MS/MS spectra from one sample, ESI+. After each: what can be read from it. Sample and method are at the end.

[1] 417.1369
strong (>30%): 417.1367 [C16H26NaO11+ (precursor)] 237.0724 [C10H14NaO5+]
medium (5-30%): 255.0843 [C10H16NaO6+] 238.0759 203.0524 [C6H12NaO6+]
weak (<5%): 415.1895 399.1344 373.1681 329.1857 329.1443 [C12H25O10+ (C4HNaO lost)] 256.0869 227.1547 219.0673 204.0550
Result: C16H26NaO11+; most likely C16H26O11 as [M+Na]+. No structure assigned. Elutes at 0.4 min.

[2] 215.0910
strong (>30%): 155.0695 [C8H11O3+ (C2H4O2 lost)] 125.0601 [C7H9O2+ (C3H6O3 lost)] 109.0638 [C7H9O+]
medium (5-30%): 156.0745 149.0589 [C9H9O2+ (CH6O3 lost)] 137.0589 [C8H9O2+ (C2H6O3 lost)] 133.0643 [C9H9O+ (CH6O4 lost)] 125.0249 123.0792 121.0646 [C8H9O+ (C2H6O4 lost)] 111.0805 [C7H11O+] 105.0700 [C8H9+] 93.0689 [C7H9+] 81.0705 [C6H9+]
Result: C10H15O5+; most likely C10H14O5 as [M+H]+. No structure assigned. Elutes at 0.4 min.

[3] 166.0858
strong (>30%): 166.0859 [C9H12NO2+ (precursor)] 148.0753 [C9H10NO+ (H2O lost)] 120.0798 [C8H10N+ (CH2O2 lost)] 107.0726 [C7H9N+•]
medium (5-30%): 164.0705 151.0631 [C8H9NO2+•] 138.0917 [C8H12NO+ (CO lost)] 122.0995 121.0849 119.0718 [C8H9N+•] 118.0660 [C8H8N+ (CH4O2 lost)] 106.0647 [C7H8N+ (C2H4O2 lost)] 93.0578 [C6H7N+•] 92.0485 [C6H6N+ (C3H6O2 lost)]
Result: Ion formula C9H12NO2+; adduct and structure open. Elutes at 0.4 min.

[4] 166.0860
strong (>30%): 166.0862 [C9H12NO2+ (precursor)] 164.0702 148.0761 [C9H10NO+ (H2O lost)] 120.0805 [C8H10N+ (CH2O2 lost)] 107.0728 [C7H9N+•] 103.0543 [C8H7+ (CH5NO2 lost)]
medium (5-30%): 138.0904 [C8H12NO+ (CO lost)] 122.0956 [C8H12N+ (CO2 lost)] 121.0860 118.0655 [C8H8N+ (CH4O2 lost)] 117.0586 106.0645 [C7H8N+ (C2H4O2 lost)] 105.0439 92.0498 [C6H6N+ (C3H6O2 lost)]
Result: C9H12NO2+; most likely C9H11NO2 as [M+H]+. No structure assigned. Elutes at 0.5 min.
Possible structures for C9H11NO2 [M+H]+ (probability): 2-ethyl-6-methylpyridine-3-carboxylic acid, CCc1nc(C)ccc1C(=O)O (0.14); other (0.86)

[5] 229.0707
strong (>30%): 151.0394 [C8H7O3+ (C2H6O3 lost)]
medium (5-30%): 152.0412 123.0437 [C7H7O2+] 95.0496 [C6H7O+]
weak (<5%): 169.0500 [C8H9O4+ (C2H4O2 lost)] 91.0556
Result: C10H13O6+; most likely C10H12O6 as [M+H]+. No structure assigned. Elutes at 0.6 min.

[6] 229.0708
strong (>30%): 151.0388 [C8H7O3+ (C2H6O3 lost)]
medium (5-30%): 123.0436 [C7H7O2+] 105.0425 95.0497 [C6H7O+]
weak (<5%): 169.0499 152.0434
Result: C10H13O6+; most likely C10H12O6 as [M+H]+. No structure assigned. Elutes at 0.7 min.

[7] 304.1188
strong (>30%): 304.1179 [C16H18NO5+ (precursor)] 272.0915 [C15H14NO4+ (CH4O lost)]
medium (5-30%): 273.0934
weak (<5%): 286.1068 [C16H16NO4+ (H2O lost)] 244.0629 228.1030 [C14H14NO2+ (C2H4O3 lost)]
Result: Ion C16H18NO5+; neutral C16H17NO5, RDBE 9; structure open. Elutes at 0.7 min.

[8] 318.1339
strong (>30%): 318.1330 [C17H20NO5+ (precursor)] 164.0703 [C9H10NO2+]
medium (5-30%): 316.1118 300.1218 [C17H18NO4+ (H2O lost)] 286.1059 [C16H16NO4+ (CH4O lost)] 284.0909 [C16H14NO4+ (CH6O lost)] 270.0748 [C15H12NO4+ (C2H8O lost)] 165.0730 165.0535 [C9H9O3+] 151.0759 [C9H11O2+] 149.0602 [C9H9O2+] 146.0619 137.0600 [C8H9O2+] 118.0655 [C8H8N+]
Result: C17H20NO5+; most likely C17H19NO5 as [M+H]+. No structure assigned. Elutes at 0.7 min.

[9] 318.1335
strong (>30%): 318.1339 [C17H20NO5+ (precursor)] 164.0703 [C9H10NO2+]
medium (5-30%): 300.1244 [C17H18NO4+ (H2O lost)] 286.1080 [C16H16NO4+ (CH4O lost)] 270.0759 [C15H12NO4+ (C2H8O lost)] 165.0786 146.0611 120.0807 [C8H10N+] 118.0676
weak (<5%): 316.1187 287.1087 271.0751 162.0545 [C9H8NO2+] 151.0615
Result: Ion formula probably C17H20NO5+. Elutes at 0.9 min.

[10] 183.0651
strong (>30%): 125.0589 [C7H9O2+ (C2H2O2 lost)]
medium (5-30%): 153.0548 [C8H9O3+ (CH2O lost)] 151.0388 [C8H7O3+ (CH4O lost)] 137.0619 123.0461 110.0361 [C6H6O2+•] 95.0482 [C6H7O+ (C3H4O3 lost)] 85.0272
weak (<5%): 126.0643 97.0663 93.0334 [C6H5O+ (C3H6O3 lost)]
Result: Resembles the [M+H]+ spectrum of Penicillic acid (C=C(C)C(=O)C(=CC(=O)O)OC, m/z 171.0652); the precursor differs by +C. So [M+H]+ of C9H10O4. The link is tentative. Elutes at 1.0 min.

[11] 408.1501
strong (>30%): 151.0381 [C8H7O3+]
medium (5-30%): 211.0602 [C10H11O5+] 193.0489 [C10H9O4+] 152.0426 123.0453
weak (<5%): 259.0437 241.0398 175.0440 169.0492 [C8H9O4+] 147.0444 [C9H7O2+] 95.0487 [C6H7O+]
Result: [M+NH4]+ of Secologanoside 7-methyl ester (C16H22O11); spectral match. C=CC1C(OC2OC(CO)C(O)C(O)C2O)OC=C(C(=O)O)C1CC(=O)O A positional isomer or stereoisomer could give the same spectrum. Elutes at 2.4 min.

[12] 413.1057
strong (>30%): 413.1068 [C16H22NaO11+ (precursor)] 251.0523 [C10H12NaO6+] 233.0438
medium (5-30%): 369.1164 [C15H22NaO9+ (CO2 lost)] 285.0316 259.0469 255.0850 252.0556 241.0358 207.0645 [C11H11O4+] 181.0087
weak (<5%): 225.0090 203.0533 [C6H12NaO6+] 151.0384
Result: [M+Na]+ of Secologanoside 7-methyl ester (C16H22O11); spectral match. C=CC1C(OC2OC(CO)C(O)C(O)C2O)OC=C(C(=O)O)C1CC(=O)O Stereochemistry is not determined. Elutes at 2.6 min.

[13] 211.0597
strong (>30%): 151.0385 [C8H7O3+ (C2H4O2 lost)] 95.0491 [C6H7O+]
medium (5-30%): 123.0434 [C7H7O2+ (C3H4O3 lost)] 119.0496 [C8H7O+ (C2H4O4 lost)] 105.0326 [C7H5O+] 91.0545 [C7H7+] 77.0405
Result: Ion formula probably C10H11O5+. Elutes at 2.6 min.

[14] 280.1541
strong (>30%): 280.1547 [C15H22NO4+ (precursor)] 166.0864 [C9H12NO2+]
medium (5-30%): 167.0902 148.0751 [C9H10NO+]
weak (<5%): 149.0793 122.0953 120.0823
Result: Ion formula C15H22NO4+; adduct and structure open. Elutes at 3.3 min.

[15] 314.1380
strong (>30%): 314.1380 [C18H20NO4+ (precursor)] 166.0861 [C9H12NO2+] 107.0484 [C7H7O+] 103.0539 [C8H7+]
medium (5-30%): 167.0864 [C13H11+] 149.0583 131.0486 [C9H7O+] 79.0539 [C6H7+]
weak (<5%): 148.0763 137.0592 121.0639 120.0817 [C8H10N+] 105.0722 104.0577
Result: Ion formula C18H20NO4+; adduct and structure open. Elutes at 3.6 min.

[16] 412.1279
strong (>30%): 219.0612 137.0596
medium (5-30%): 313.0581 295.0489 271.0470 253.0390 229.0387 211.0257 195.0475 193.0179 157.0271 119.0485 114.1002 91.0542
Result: Unknown. Elutes at 3.7 min.

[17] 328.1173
strong (>30%): 328.1183 [C18H18NO5+ (precursor)] 297.0980 [C17H15NO4+•]
medium (5-30%): 298.1010 296.0919 [C17H14NO4+ (CH4O lost)] 268.1006
weak (<5%): 310.1037 252.1024 [C16H14NO2+ (C2H4O3 lost)]
Result: Formula only (level 4): C18H17NO5, [M+H]+. Elutes at 5.2 min.

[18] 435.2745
strong (>30%): 147.0435 [C9H7O2+]
medium (5-30%): 235.2035 217.1960 [C16H25+] 179.1439 [C12H19O+] 166.0546 165.0542 [C9H9O3+] 148.0466 147.1167 [C11H15+] 135.1168 [C10H15+] 133.1010 [C10H13+] 121.1020 [C9H13+] 119.0495 [C8H7O+] 109.1003 [C8H13+] 95.0902
Result: C25H39O6+; most likely C25H38O6 as [M+H]+. No structure assigned. Elutes at 6.5 min.

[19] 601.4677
strong (>30%): 277.2161 [C18H29O2+] 259.2050 [C18H27O+] 135.1163 [C10H15+]
medium (5-30%): 547.4355 [C34H59O5+ (3 H2O lost)] 529.4276 [C34H57O4+ (H8O4 lost)] 511.4141 [C34H55O3+ (H10O5 lost)] 295.2271 [C18H31O3+] 278.2193 235.2063 [C16H27O+] 149.1320 [C11H17+] 147.1160 [C11H15+] 121.1016 [C9H13+] 109.1011 [C8H13+] 107.0847 [C8H11+]
Result: C34H65O8+; most likely C34H64O8 as [M+H]+. No structure assigned. Elutes at 7.0 min.

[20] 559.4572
strong (>30%): 505.4250 [C32H57O4+ (3 H2O lost)] 487.4132 [C32H55O3+ (H8O4 lost)] 253.2165 [C16H29O2+] 235.2049 [C16H27O+] 217.1953 [C16H25+] 135.1160 [C10H15+]
medium (5-30%): 488.4202 [C32H56O3+•] 469.4032 [C32H53O2+ (H10O5 lost)] 254.2187 161.1318 [C12H17+] 147.1164 [C11H15+] 133.1011 [C10H13+] 121.1010 [C9H13+] 95.0867
Result: C32H63O7+; most likely C32H62O7 as [M+H]+. No structure assigned. Elutes at 7.3 min.
Possible structures for C32H62O7 [M+H]+ (probability): O=C(O)CCCCCCCCC(O)CCCCCCOC(=O)CCCCCCCCC(O)CCCCCCO (0.17); O=C(O)CCCCCCCCC(CCCCCCO)OC(=O)CCCCCCCCC(O)CCCCCCO (0.06); other (0.77)

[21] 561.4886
strong (>30%): 561.4882 [C36H65O4+ (precursor)] 543.4774 [C36H63O3+ (H2O lost)] 263.2372 [C18H31O+] 245.2265 [C18H29+] 161.1321 [C12H17+] 133.1004 [C10H13+] 111.1166 [C8H15+] 109.1010 [C8H13+] 97.1011 [C7H13+]
medium (5-30%): 179.1437 [C12H19O+] 175.1474 [C13H19+] 165.1273 [C11H17O+] 147.1169 [C11H15+] 95.0857 [C7H11+]
Result: Ion formula C36H65O4+; adduct and structure open. Elutes at 8.6 min.

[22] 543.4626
strong (>30%): 507.4411 [C32H59O4+ (2 H2O lost)] 489.4320 [C32H57O3+ (3 H2O lost)] 471.4198 [C32H55O2+ (H8O4 lost)] 253.2160 [C16H29O2+] 237.2199 [C16H29O+] 235.2046 [C16H27O+] 219.2111 [C16H27+] 217.1945 [C16H25+] 149.1325 [C11H17+] 139.1120 [C9H15O+] 135.1160 [C10H15+] 121.1012 [C9H13+] 109.1000 95.0857 [C7H11+]
Result: C32H63O6+; most likely C32H62O6 as [M+H]+. No structure assigned. Elutes at 8.8 min.

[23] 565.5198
strong (>30%): 265.2522 [C18H33O+] 247.2419 [C18H31+]
medium (5-30%): 529.4985 [C36H65O2+ (2 H2O lost)] 283.2633 [C18H35O2+] 266.2558 163.1482 [C12H19+] 153.1278 [C10H17O+] 149.1326 [C11H17+] 139.1112 [C9H15O+] 135.1159 [C10H15+] 121.1012 [C9H13+] 109.1011 [C8H13+] 97.1015 [C7H13+] 95.0854 [C7H11+]
Result: Ion formula C36H69O4+; adduct and structure open. Class: Fatty Acyls. Elutes at 9.1 min.

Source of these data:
Source given for the study: food fermentation metagenome
Mass spectrometer: maXis
Preparation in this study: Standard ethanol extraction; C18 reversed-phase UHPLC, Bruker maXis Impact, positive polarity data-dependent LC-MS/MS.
Extract: ethanol
Method: maXis Impact, C18 RP-UHPLC, positive mode LC-MS/MS
Material: Olives_black
Food description: black olives, pitted, extra large
Title: GFOP - Food - Plate4 fermented
